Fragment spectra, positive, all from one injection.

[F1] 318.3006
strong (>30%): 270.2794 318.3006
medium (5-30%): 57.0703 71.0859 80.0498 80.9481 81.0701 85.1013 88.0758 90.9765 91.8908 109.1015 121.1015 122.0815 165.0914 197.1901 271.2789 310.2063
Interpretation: Ion formula C18H40NO3+; adduct and structure open. (p = 0.98). tR 4.8 min.
Chance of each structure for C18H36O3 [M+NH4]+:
0.25 10(S)-Hydroxyoctadecanoic acid, CCCCCCCCC(O)CCCCCCCCC(=O)O
0.11 8-hydroxyoctadecanoic acid, CCCCCCCCCCC(O)CCCCCCC(=O)O
0.10 7-hydroxyoctadecanoic acid, CCCCCCCCCCCC(O)CCCCCC(=O)O
0.08 9-hydroxy-octadecanoate, CCCCCCCCCC(O)CCCCCCCC(=O)O
0.04 2-Hydroxyethyl palmitate, CCCCCCCCCCCCCCCC(=O)OCCO
0.42 other
Assigned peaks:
57.0703 = C4H9+
71.0859 = C5H11+
80.0498 = C5H6N+
81.0701 = C6H9+
85.1013 = C6H13+
88.0758 = C4H10NO+
109.1015 = C8H13+
121.1015 = C9H13+
122.0815 = C4H12NO3+
270.2794 = C17H36NO+
318.3006 = precursor

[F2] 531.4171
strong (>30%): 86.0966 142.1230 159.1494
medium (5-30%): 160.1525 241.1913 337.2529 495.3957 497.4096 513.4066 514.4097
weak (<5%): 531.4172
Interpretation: Best ion formula, uncertain: C32H55N2O4+. (p = 0.66). tR 4.7 min.
Assigned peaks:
86.0966 = C5H12N+
142.1230 = C8H16NO+
159.1494 = C8H19N2O+
241.1913 = C13H25N2O2+
495.3957 = C32H51N2O2+
513.4066 = C32H53N2O3+
531.4172 = precursor

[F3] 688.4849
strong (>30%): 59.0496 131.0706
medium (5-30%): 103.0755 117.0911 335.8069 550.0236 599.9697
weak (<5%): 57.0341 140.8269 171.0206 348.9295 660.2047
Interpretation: Likely formula C33H66O13 ([M+NH4]+, ion C33H70NO13+). Class: Organooxygen compounds. (p = 0.95). tR 4.7 min.
Chance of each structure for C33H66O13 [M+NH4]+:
0.10 CC(O)COC(C)COC(C)COC(C)COC(C)COC(C)COC(C)COC(C)COC(C)COC(C)COC(C)C(=O)O (in silico)
0.08 CC(O)COC(C)COC(C)COC(C)COC(C)COC(C)COC(C)COC(C)COC(C)COC(C)COCCC(=O)O
0.82 other
Assigned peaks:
57.0341 = C3H5O+
59.0496 = C3H7O+
103.0755 = C5H11O2+
117.0911 = C6H13O2+
131.0706 = C6H11O3+

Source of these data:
Organism or sample type: Homo sapiens
Instrument: Q Exactive
Study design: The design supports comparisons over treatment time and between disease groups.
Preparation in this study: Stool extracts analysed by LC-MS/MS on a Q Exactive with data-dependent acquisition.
Material: feces
Time: week 14
Clinical group: Crohn's disease
Dataset: Untargeted Metabolomics Samples UCSD
Keywords: untargeted metabolomics, LCMS
